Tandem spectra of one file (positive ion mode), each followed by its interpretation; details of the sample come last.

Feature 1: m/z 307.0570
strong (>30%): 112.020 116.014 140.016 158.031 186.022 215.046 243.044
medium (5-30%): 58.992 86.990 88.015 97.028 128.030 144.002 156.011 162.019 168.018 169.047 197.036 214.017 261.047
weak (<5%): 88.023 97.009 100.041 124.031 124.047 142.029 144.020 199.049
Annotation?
Likely formula C10H14N2O7S ([M+H]+, ion C10H15N2O7S+). Class: Carboxylic acids and derivatives. Confidence 0.94. Observed at 454 s.
Assigned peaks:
m/z 86.990 C3H3OS+
m/z 97.009 C5H5S+
m/z 97.028 C5H5O2+
m/z 112.020 C5H6NS+ loss of C5H9NO7
m/z 140.016 C6H6NOS+ loss of C4H9NO6
m/z 156.011 C6H6NO2S+ loss of C4H9NO5
m/z 158.031 C2H8NO7+ loss of C8H7NS
m/z 169.047 C3H9N2O6+ loss of C7H6OS
m/z 186.022 C7H8NO3S+ loss of C3H7NO4
m/z 197.036 C8H9N2O2S+ loss of C2H6O5
m/z 214.017 C8H8NO4S+ loss of C2H7NO3
m/z 215.046 C8H11N2O3S+ loss of C2H4O4
m/z 243.044 C9H11N2O4S+ loss of CH2O2 + H2O

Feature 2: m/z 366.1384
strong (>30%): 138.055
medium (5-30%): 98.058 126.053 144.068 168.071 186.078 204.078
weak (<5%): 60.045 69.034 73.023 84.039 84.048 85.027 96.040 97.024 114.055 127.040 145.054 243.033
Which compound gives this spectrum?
Composition C14H24NO10+; not identified further. Class: Organooxygen compounds. Confidence 1.00. Observed at 454 s.
Assigned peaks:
m/z 69.034 C4H5O+
m/z 85.027 C4H5O2+
m/z 126.053 C6H8NO2+
m/z 127.040 C6H7O3+
m/z 138.055 C7H8NO2+

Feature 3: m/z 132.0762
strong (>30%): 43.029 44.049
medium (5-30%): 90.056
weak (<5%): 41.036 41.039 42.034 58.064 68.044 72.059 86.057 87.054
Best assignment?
Likely formula C4H9N3O2 ([M+H]+, ion C4H10N3O2+). Class: Carboxylic acids and derivatives. Confidence 0.97. Observed at 455 s.
Assigned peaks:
m/z 44.049 C2H6N+ loss of C2H4N2O2
m/z 87.054 C3H7N2O+ loss of CH3NO
m/z 90.056 C3H8NO2+ loss of CH2N2
Ranked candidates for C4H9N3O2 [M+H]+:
Creatine, CN(CC(=O)O)C(=N)N, p=19%
none of these, p=81%

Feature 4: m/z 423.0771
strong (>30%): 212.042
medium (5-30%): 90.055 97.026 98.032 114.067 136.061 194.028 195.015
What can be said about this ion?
Composition C8H21N6O10P2+; not identified further. Class: Carboxylic acids and derivatives. Confidence 0.99. Observed at 455 s.
Assigned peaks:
m/z 90.055 C3H8NO2+

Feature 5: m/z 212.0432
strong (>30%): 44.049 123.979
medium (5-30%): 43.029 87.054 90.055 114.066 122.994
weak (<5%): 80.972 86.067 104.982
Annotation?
C4H10N3O5P, seen as [M+H]+. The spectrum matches Phosphocreatine, CN(CC(=O)O)C(N)=NP(=O)(O)O (MSI level 2). Observed at 456 s.
Assigned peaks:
m/z 44.049 C2H6N+ loss of C2H5N2O5P
m/z 87.054 C3H7N2O+ loss of CH4NO4P
m/z 90.055 C3H8NO2+ loss of CH3N2O3P
m/z 114.066 C4H8N3O+ loss of H3PO4
m/z 123.979 CH3NO4P+ loss of C3H8N2O

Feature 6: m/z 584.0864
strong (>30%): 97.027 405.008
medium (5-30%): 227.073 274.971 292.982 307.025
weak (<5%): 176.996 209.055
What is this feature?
[M+NH4]+ of Uridine diphosphate glucose (C15H24N2O17P2); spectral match. O=c1ccn(C2OC(COP(=O)(O)OP(=O)(O)OC3OC(CO)C(O)C(O)C3O)C(O)C2O)c(=O)[nH]1 Isomers are not excluded. (Nucleosides, nucleotides, and analogues / Pyrimidine nucleotides). Observed at 456 s.
Assigned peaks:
m/z 209.055 C9H9N2O4+

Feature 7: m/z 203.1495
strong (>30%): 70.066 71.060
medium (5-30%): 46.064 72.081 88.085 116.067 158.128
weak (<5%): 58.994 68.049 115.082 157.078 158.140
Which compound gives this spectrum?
Composition C8H19N4O2+; not identified further. Class: Carboxylic acids and derivatives. Confidence 1.00. Observed at 458 s.
Assigned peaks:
m/z 46.064 C2H8N+ loss of C6H11N3O2
m/z 70.066 C4H8N+ loss of C4H11N3O2
m/z 71.060 C3H7N2+ loss of C5H12N2O2
m/z 72.081 C4H10N+ loss of C4H9N3O2
m/z 88.085 C3H10N3+ loss of C5H9NO2
m/z 158.128 C7H16N3O+ loss of CH3NO

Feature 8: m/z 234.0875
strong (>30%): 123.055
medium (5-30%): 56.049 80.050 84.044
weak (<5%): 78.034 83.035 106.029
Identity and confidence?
Level 4: C11H11N3O3 | [M+H]+. Observed at 459 s.
Assigned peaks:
m/z 56.049 C3H6N+ loss of C8H6N2O3
m/z 80.050 C5H6N+ loss of C6H6N2O3
m/z 84.044 C4H6NO+ loss of C7H6N2O2
m/z 123.055 C6H7N2O+ loss of C5H5NO2

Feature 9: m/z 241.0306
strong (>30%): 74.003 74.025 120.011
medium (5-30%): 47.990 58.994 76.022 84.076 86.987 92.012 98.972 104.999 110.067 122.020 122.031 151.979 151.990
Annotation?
Putatively Cystine (C6H12N2O4S2, [M+H]+): NC(CSSCC(N)C(=O)O)C(=O)O. Observed at 472 s.
Assigned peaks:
m/z 58.994 C2H3S+ loss of C4H10N2O4S
m/z 76.022 C2H6NS+ loss of C4H7NO4S
m/z 104.999 C3H5O2S+ loss of C3H8N2O2S
m/z 120.011 C3H6NO2S+ loss of C3H7NO2S

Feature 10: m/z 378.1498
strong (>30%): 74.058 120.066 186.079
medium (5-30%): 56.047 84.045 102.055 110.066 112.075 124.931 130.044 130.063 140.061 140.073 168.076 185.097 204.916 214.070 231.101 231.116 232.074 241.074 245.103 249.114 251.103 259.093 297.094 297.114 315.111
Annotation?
Likely formula C14H23N3O9 ([M+H]+, ion C14H24N3O9+). Class: Carboxylic acids and derivatives. Confidence 0.94. Observed at 473 s.
Assigned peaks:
m/z 84.045 C4H6NO+
m/z 102.055 C4H8NO2+
m/z 112.075 C6H10NO+
m/z 120.066 C4H10NO3+
m/z 130.063 C9H8N+
m/z 168.076 C7H10N3O2+
m/z 185.097 C13H13O+ loss of CH11N3O8
m/z 214.070 C9H12NO5+ loss of C5H12N2O4
m/z 245.103 C11H17O6+ loss of C3H7N3O3
m/z 251.103 C12H15N2O4+ loss of C2H9NO5
m/z 259.093 C10H15N2O6+ loss of C4H9NO3
Ranked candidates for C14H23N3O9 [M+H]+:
CC(O)C(NC(=O)CCC(NC(=O)CCC(N)C(=O)O)C(=O)O)C(=O)O, p=28%
none of these, p=72%

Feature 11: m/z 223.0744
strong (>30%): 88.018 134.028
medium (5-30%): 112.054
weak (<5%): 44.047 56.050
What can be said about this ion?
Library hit: Cystathionine; C7H14N2O4S; [M+H]+; NC(CCSCC(N)C(=O)O)C(=O)O. Observed at 476 s.
Assigned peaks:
m/z 56.050 C3H6N+ loss of C4H9NO4S
m/z 134.028 C4H8NO2S+ loss of C3H7NO2

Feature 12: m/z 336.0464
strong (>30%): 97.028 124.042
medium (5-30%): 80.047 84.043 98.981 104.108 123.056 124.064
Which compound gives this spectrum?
Composition C11H15NO9P+; not identified further. Class: Pyrimidine nucleotides. Confidence 0.99. Observed at 480 s.
Assigned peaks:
m/z 84.043 C4H6NO+
m/z 97.028 C5H5O2+

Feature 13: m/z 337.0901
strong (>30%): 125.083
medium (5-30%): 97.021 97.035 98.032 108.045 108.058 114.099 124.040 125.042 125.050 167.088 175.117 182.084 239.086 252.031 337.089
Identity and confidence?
Not annotated. Observed at 481 s.

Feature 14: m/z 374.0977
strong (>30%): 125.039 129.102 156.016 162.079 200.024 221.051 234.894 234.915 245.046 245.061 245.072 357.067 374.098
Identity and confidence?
Likely formula C12H21N3O7S ([M+Na]+, ion C12H21N3NaO7S+). Class: Carboxylic acids and derivatives. This ion alone may not settle the call. Confidence 0.92. Observed at 481 s.
Assigned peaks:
m/z 129.102 C6H13N2O+
m/z 221.051 C8H10N2NaO4+ loss of C4H11NO3S
m/z 374.098 C12H21N3NaO7S+ precursor

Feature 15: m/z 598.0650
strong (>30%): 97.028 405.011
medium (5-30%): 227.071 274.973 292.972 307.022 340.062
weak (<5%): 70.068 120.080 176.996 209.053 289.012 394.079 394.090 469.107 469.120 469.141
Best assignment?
Likely formula C15H22N2O18P2 ([M+NH4]+, ion C15H26N3O18P2+). Class: Pyrimidine nucleotides. Confidence 0.93. Observed at 483 s.
Assigned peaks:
m/z 97.028 C5H5O2+
Ranked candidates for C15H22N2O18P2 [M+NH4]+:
Uridine 5'-diphosphoglucuronic acid, O=C(O)C1OC(OP(=O)(O)OP(=O)(O)OCC2OC(n3ccc(=O)[nH]c3=O)C(O)C2O)C(O)C(O)C1O, p=30%
O=CC(O)C(O)C(O)C(O)C(=O)OP(=O)(OCC1OC(n2ccc(=O)[nH]c2=O)C(O)C1O)OP(=O)(O)O, p=7%
O=C(O)C1OC(OC2C(COP(=O)(O)OP(=O)(O)O)OC(n3ccc(=O)[nH]c3=O)C2O)C(O)C(O)C1O, p=6%
O=C(O)C1OC(O)C(OP(=O)(O)OP(=O)(O)OCC2OC(n3ccc(=O)[nH]c3=O)C(O)C2O)C(O)C1O, p=5%
none of these, p=52%

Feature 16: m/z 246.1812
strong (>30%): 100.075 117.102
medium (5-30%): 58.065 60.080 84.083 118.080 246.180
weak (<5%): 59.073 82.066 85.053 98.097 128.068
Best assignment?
Composition C11H24N3O3+; not identified further. Class: Carboxylic acids and derivatives. Confidence 1.00. Observed at 483 s.
Assigned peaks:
m/z 58.065 C3H8N+ loss of C8H16N2O3
m/z 60.080 C3H10N+ loss of C8H14N2O3
m/z 82.066 C5H8N+ loss of C6H16N2O3
m/z 98.097 C6H12N+ loss of C5H12N2O3
m/z 100.075 C5H10NO+ loss of C6H14N2O2
m/z 117.102 C5H13N2O+ loss of C6H11NO2
m/z 246.180 C11H24N3O3+ precursor
Ranked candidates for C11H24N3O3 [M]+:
C[N+](C)(C)CC(=O)NCCCCC(N)C(=O)O, p=22%
C[N+](C)(C)CC(=O)NC(CCCCN)C(=O)O (in silico), p=12%
none of these, p=66%

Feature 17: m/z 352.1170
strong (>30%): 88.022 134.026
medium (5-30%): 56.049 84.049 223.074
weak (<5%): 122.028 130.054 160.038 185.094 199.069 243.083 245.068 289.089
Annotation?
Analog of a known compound (CC(=O)NC(CCSCC(N)C(=O)O)C(=O)O); mass difference +87.0320, +C3H5NO2. So [M+H]+ of C12H21N3O7S. The formula is firmer than the structure. Observed at 483 s.
Assigned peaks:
m/z 88.022 C3H6NS+
m/z 134.026 C4H8NO2S+
m/z 160.038 C9H6NO2+ loss of C3H16N2O5S
m/z 223.074 C7H15N2O4S+ loss of C5H7NO3

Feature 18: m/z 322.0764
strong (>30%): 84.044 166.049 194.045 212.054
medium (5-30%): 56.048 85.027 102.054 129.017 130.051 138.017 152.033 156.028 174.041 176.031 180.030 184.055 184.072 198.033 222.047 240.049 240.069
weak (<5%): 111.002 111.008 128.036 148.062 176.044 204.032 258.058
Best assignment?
Likely formula C11H15NO10 ([M+H]+, ion C11H16NO10+). Class: Carboxylic acids and derivatives. Confidence 0.98. Observed at 484 s.
Assigned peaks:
m/z 84.044 C4H6NO+
m/z 85.027 C4H5O2+
m/z 102.054 C4H8NO2+
m/z 129.017 C5H5O4+ loss of C6H11NO6
m/z 130.051 C5H8NO3+ loss of C6H8O7
m/z 152.033 C7H6NO3+ loss of C4H10O7
m/z 156.028 C6H6NO4+ loss of C5H10O6
m/z 166.049 C8H8NO3+ loss of C3H8O7
m/z 180.030 C8H6NO4+ loss of C3H10O6
m/z 194.045 C9H8NO4+ loss of C2H8O6
m/z 212.054 C9H10NO5+ loss of C2H6O5
m/z 240.049 C10H10NO6+ loss of CH6O4
m/z 240.069 C7H14NO8+ loss of C4H2O2
Ranked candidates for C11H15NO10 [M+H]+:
O=C(O)CCC(NC(=O)CC(O)(CC(=O)O)C(=O)O)C(=O)O, p=30%
O=C(O)CCC(NC(=O)C(O)(CC(=O)O)CC(=O)O)C(=O)O, p=23%
NC(CCC(=O)O)C(=O)OC(CC(=O)O)(CC(=O)O)C(=O)O, p=5%
none of these, p=42%

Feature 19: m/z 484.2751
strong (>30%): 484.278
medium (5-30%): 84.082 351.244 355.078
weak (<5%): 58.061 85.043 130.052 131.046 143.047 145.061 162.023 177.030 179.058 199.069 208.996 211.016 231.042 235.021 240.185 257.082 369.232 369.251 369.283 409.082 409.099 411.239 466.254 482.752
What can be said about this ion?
Not annotated. Observed at 485 s.

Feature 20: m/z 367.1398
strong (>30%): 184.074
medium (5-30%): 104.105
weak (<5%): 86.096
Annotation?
Composition C10H29N2O8P2+; not identified further. This ion alone may not settle the call. Confidence 0.98. Observed at 497 s.
Assigned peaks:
m/z 86.096 C5H12N+
m/z 104.105 C5H14NO+
m/z 184.074 C5H15NO4P+ loss of C5H14NO4P

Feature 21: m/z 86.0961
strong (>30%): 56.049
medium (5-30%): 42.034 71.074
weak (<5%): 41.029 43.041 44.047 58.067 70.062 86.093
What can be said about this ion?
Composition C5H12N+; not identified further. May be an in-source fragment. Confidence 1.00. Observed at 498 s.
Assigned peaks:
m/z 42.034 C2H4N+ loss of C3H8
m/z 56.049 C3H6N+ loss of C2H6

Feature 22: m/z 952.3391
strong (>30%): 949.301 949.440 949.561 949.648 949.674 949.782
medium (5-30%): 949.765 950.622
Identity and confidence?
Unknown. Observed at 519 s.

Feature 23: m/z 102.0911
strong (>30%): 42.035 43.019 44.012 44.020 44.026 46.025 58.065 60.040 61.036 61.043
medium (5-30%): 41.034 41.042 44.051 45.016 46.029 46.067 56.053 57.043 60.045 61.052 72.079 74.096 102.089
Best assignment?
Composition C5H12NO+; not identified further. Confidence 0.90. Observed at 615 s.
Assigned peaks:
m/z 42.035 C2H4N+ loss of C3H8O
m/z 43.019 C2H3O+ loss of C3H9N
m/z 44.012 CH2NO+ loss of C4H10
m/z 46.029 CH4NO+ loss of C4H8
m/z 58.065 C3H8N+ loss of C2H4O
m/z 60.045 C2H6NO+ loss of C3H6
m/z 72.079 C4H10N+ loss of CH2O
m/z 74.096 C4H12N+ loss of CO

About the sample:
Organism: Homo sapiens
MS platform: ABI Sciex 6600 TripleTOF
Strain: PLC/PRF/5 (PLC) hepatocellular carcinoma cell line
Genotype: wild type
Material: Cultured cells
Sample: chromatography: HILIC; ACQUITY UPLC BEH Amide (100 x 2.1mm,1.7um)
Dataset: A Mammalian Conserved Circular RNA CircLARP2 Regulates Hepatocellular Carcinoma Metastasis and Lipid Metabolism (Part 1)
